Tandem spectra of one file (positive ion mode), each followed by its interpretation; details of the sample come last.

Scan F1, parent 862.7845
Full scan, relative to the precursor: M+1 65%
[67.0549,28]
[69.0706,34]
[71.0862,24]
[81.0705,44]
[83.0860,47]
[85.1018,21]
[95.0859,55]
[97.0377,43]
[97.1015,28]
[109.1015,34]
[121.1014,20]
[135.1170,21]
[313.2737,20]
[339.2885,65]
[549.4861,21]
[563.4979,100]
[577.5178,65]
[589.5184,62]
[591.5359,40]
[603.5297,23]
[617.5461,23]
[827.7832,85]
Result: Lipid: TG 51:2 (C54H100O6, [M+NH4]+). Sum composition; the individual chains are not resolved. Eluted at 1008 s. Energy setting: 30.
Fragment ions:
  591.5359 C38H71O4+
  313.2737 C19H37O3+
  135.1170 C10H15+
  121.1014 C9H13+
  109.1015 C8H13+
  97.1015 C7H13+
  95.0859 C7H11+
  85.1018 C6H13+
  83.0860 C6H11+
  81.0705 C6H9+
  71.0862 C5H11+
  69.0706 C5H9+
  67.0549 C5H7+

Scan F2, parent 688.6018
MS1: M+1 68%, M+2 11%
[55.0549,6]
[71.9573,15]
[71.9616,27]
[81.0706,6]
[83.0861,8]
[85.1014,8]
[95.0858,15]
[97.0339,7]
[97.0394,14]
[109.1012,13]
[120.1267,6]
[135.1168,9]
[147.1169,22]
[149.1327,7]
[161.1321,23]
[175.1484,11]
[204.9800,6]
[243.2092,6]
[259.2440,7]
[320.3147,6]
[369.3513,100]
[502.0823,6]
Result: [M+NH4]+ of CE 20:5, C47H74O2 (rule-based lipid annotation). Eluted at 1012 s. Energy setting: 30.
Fragment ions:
  175.1484 C13H19+
  161.1321 C12H17+
  149.1327 C11H17+
  147.1169 C11H15+
  135.1168 C10H15+
  109.1012 C8H13+
  95.0858 C7H11+
  85.1014 C6H13+
  83.0861 C6H11+
  81.0706 C6H9+
  55.0549 C4H7+

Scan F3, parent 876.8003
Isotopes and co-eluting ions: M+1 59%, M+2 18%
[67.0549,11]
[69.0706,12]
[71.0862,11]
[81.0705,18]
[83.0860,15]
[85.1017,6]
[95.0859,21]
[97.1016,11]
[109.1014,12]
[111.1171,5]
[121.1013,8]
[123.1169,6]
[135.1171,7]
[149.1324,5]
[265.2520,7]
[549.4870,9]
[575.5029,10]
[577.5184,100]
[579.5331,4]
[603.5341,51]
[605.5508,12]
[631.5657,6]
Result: triacylglycerol; TG 52:2; C55H102O6; [M+NH4]+. Eluted at 1022 s. Energy setting: 30.
Fragment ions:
  605.5508 C39H73O4+
  149.1324 C11H17+
  135.1171 C10H15+
  123.1169 C9H15+
  121.1013 C9H13+
  111.1171 C8H15+
  109.1014 C8H13+
  97.1016 C7H13+
  95.0859 C7H11+
  85.1017 C6H13+
  83.0860 C6H11+
  81.0705 C6H9+
  71.0862 C5H11+
  69.0706 C5H9+
  67.0549 C5H7+

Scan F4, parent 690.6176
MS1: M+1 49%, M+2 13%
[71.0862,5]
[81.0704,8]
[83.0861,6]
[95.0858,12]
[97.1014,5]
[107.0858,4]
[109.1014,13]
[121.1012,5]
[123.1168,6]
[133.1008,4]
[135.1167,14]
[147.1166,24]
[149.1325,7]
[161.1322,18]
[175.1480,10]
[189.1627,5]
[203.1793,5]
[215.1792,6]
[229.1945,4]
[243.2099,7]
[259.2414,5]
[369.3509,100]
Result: [M+NH4]+ of CE 20:4, C47H76O2 (rule-based lipid annotation). Eluted at 1016 s. Energy setting: 30.
Fragment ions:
  215.1792 C16H23+
  203.1793 C15H23+
  175.1480 C13H19+
  161.1322 C12H17+
  149.1325 C11H17+
  147.1166 C11H15+
  135.1167 C10H15+
  133.1008 C10H13+
  123.1168 C9H15+
  121.1012 C9H13+
  109.1014 C8H13+
  107.0858 C8H11+
  97.1014 C7H13+
  95.0858 C7H11+
  83.0861 C6H11+
  81.0704 C6H9+
  71.0862 C5H11+

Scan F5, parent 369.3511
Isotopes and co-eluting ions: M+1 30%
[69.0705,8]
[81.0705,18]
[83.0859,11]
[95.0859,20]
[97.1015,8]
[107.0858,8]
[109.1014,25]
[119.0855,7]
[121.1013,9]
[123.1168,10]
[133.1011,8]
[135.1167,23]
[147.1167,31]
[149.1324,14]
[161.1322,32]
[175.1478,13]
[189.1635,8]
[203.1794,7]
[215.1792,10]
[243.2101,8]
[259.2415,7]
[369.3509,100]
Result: Ion formula C27H45+; adduct and structure open. Likely class: Steroids and steroid derivatives. Possibly formed in the source. Estimated probability 1.00. Eluted at 1013 s. Energy setting: 30.
Fragment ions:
  369.3509 C27H45+ (precursor)
  215.1792 C16H23+
  203.1794 C15H23+
  189.1635 C14H21+
  175.1478 C13H19+
  161.1322 C12H17+
  149.1324 C11H17+
  147.1167 C11H15+
  135.1167 C10H15+
  133.1011 C10H13+
  123.1168 C9H15+
  121.1013 C9H13+
  119.0855 C9H11+
  109.1014 C8H13+
  107.0858 C8H11+
  97.1015 C7H13+
  95.0859 C7H11+
  83.0859 C6H11+
  81.0705 C6H9+
  69.0705 C5H9+

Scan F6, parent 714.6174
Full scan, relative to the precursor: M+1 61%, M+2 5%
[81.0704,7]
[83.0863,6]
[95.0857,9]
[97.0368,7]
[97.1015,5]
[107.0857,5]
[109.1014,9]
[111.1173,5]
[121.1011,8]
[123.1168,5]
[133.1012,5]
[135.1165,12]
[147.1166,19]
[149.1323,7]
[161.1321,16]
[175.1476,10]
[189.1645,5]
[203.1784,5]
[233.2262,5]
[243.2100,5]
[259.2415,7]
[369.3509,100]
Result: Level 3: CE 22:6 | C49H76O2 | [M+NH4]+. Eluted at 1021 s. Energy setting: 30.
Fragment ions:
  233.2262 C17H29+
  189.1645 C14H21+
  175.1476 C13H19+
  161.1321 C12H17+
  149.1323 C11H17+
  147.1166 C11H15+
  135.1165 C10H15+
  133.1012 C10H13+
  123.1168 C9H15+
  121.1011 C9H13+
  111.1173 C8H15+
  109.1014 C8H13+
  107.0857 C8H11+
  97.1015 C7H13+
  95.0857 C7H11+
  83.0863 C6H11+
  81.0704 C6H9+

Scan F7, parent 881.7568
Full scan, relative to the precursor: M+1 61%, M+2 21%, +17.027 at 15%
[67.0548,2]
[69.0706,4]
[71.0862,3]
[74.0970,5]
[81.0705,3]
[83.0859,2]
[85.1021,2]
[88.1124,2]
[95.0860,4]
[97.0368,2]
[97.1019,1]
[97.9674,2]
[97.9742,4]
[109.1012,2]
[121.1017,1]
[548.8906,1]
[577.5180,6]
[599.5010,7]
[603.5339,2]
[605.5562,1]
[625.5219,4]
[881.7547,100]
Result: Tentative composition C55H102NaO6+. Eluted at 1006 s. Energy setting: 30.
Fragment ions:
  881.7547 C55H102NaO6+ (precursor)
  603.5339 C37H72NaO4+
  599.5010 C37H68NaO4+
  577.5180 C35H70NaO4+
  121.1017 C9H13+
  109.1012 C8H13+
  97.1019 C7H13+
  95.0860 C7H11+
  85.1021 C6H13+
  83.0859 C6H11+
  81.0705 C6H9+
  71.0862 C5H11+
  69.0706 C5H9+
  67.0548 C5H7+

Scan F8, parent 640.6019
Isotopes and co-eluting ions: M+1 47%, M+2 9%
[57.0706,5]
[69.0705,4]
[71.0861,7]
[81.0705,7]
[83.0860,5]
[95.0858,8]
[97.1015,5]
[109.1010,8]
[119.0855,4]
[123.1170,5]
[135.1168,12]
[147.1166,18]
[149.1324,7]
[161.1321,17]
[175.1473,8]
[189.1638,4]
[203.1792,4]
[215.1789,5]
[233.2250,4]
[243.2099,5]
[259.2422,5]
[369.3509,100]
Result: Level 3: CE 16:1 | C43H74O2 | [M+NH4]+. The chain is known only by its carbons and double bonds. Eluted at 1020 s. Energy setting: 30.
Fragment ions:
  259.2422 C19H31+
  203.1792 C15H23+
  161.1321 C12H17+
  149.1324 C11H17+
  147.1166 C11H15+
  135.1168 C10H15+
  123.1170 C9H15+
  109.1010 C8H13+
  97.1015 C7H13+
  95.0858 C7H11+
  83.0860 C6H11+
  81.0705 C6H9+
  71.0861 C5H11+
  69.0705 C5H9+
  57.0706 C4H9+

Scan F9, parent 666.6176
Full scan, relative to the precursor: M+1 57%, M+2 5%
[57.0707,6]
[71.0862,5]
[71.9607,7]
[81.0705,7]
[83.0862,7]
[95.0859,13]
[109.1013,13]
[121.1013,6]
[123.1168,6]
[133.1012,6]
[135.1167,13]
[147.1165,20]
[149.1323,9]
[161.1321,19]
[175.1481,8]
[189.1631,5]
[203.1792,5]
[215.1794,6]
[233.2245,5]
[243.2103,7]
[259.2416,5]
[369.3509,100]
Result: [M+NH4]+ of CE 18:2, C45H76O2 (rule-based lipid annotation). Eluted at 1024 s. Energy setting: 30.
Fragment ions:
  215.1794 C16H23+
  203.1792 C15H23+
  175.1481 C13H19+
  161.1321 C12H17+
  149.1323 C11H17+
  147.1165 C11H15+
  135.1167 C10H15+
  133.1012 C10H13+
  123.1168 C9H15+
  121.1013 C9H13+
  109.1013 C8H13+
  95.0859 C7H11+
  83.0862 C6H11+
  81.0705 C6H9+
  71.0862 C5H11+
  57.0707 C4H9+

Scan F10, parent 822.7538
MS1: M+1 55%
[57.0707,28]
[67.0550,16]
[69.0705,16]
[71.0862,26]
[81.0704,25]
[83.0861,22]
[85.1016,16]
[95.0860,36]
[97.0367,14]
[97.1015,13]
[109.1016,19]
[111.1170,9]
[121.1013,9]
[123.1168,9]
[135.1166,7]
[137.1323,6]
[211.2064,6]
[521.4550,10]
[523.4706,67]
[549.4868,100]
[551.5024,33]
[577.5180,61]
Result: Level 3: TG 48:1 | C51H96O6 | [M+NH4]+. Only the total of carbons and double bonds is known. Eluted at 1004 s. Energy setting: 30.
Fragment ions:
  211.2064 C14H27O+
  137.1323 C10H17+
  135.1166 C10H15+
  123.1168 C9H15+
  121.1013 C9H13+
  111.1170 C8H15+
  109.1016 C8H13+
  97.1015 C7H13+
  95.0860 C7H11+
  85.1016 C6H13+
  83.0861 C6H11+
  81.0704 C6H9+
  71.0862 C5H11+
  69.0705 C5H9+
  67.0550 C5H7+
  57.0707 C4H9+

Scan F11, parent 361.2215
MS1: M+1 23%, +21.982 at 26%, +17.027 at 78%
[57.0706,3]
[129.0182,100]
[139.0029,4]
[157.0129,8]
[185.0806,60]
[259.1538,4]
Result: Putatively Tributyl citrate (C18H32O7, [M+H]+): CCCCOC(=O)C(O)(CC(=O)OCCCC)CC(=O)OCCCC. Compound class: Organic acids and derivatives / Carboxylic acids and derivatives. Eluted at 1012 s. Energy setting: 30.
Fragment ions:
  185.0806 C9H13O4+
  157.0129 C6H5O5+
  129.0182 C5H5O4+
  57.0706 C4H9+ from *CCCC

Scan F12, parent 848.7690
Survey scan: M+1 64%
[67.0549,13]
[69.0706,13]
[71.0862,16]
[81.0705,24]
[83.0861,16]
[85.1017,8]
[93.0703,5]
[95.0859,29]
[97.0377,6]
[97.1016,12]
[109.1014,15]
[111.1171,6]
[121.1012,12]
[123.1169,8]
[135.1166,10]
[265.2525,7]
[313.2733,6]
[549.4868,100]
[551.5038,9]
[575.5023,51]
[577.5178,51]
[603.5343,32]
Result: triacylglycerol; TG 50:2; C53H98O6; [M+NH4]+. Eluted at 1003 s. Energy setting: 30.
Fragment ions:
  551.5038 C35H67O4+
  265.2525 C18H33O+
  135.1166 C10H15+
  123.1169 C9H15+
  121.1012 C9H13+
  111.1171 C8H15+
  109.1014 C8H13+
  97.1016 C7H13+
  95.0859 C7H11+
  93.0703 C7H9+
  85.1017 C6H13+
  83.0861 C6H11+
  81.0705 C6H9+
  71.0862 C5H11+
  69.0706 C5H9+
  67.0549 C5H7+

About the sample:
Sample origin: Mus musculus
Mass spectrometer: Thermo Q Exactive Plus Orbitrap
Time: 48 hours after transfection
Material: Neuro2A cells
Strain: N2A Piezo1 knockout cell line
Method: positive ionization, reversed phase lipidomics
Sample: chromatography: Reversed phase; Agilent InfinityLab Poroshell 120 EC-C18 (100 x 3mm,2.7um)
Title: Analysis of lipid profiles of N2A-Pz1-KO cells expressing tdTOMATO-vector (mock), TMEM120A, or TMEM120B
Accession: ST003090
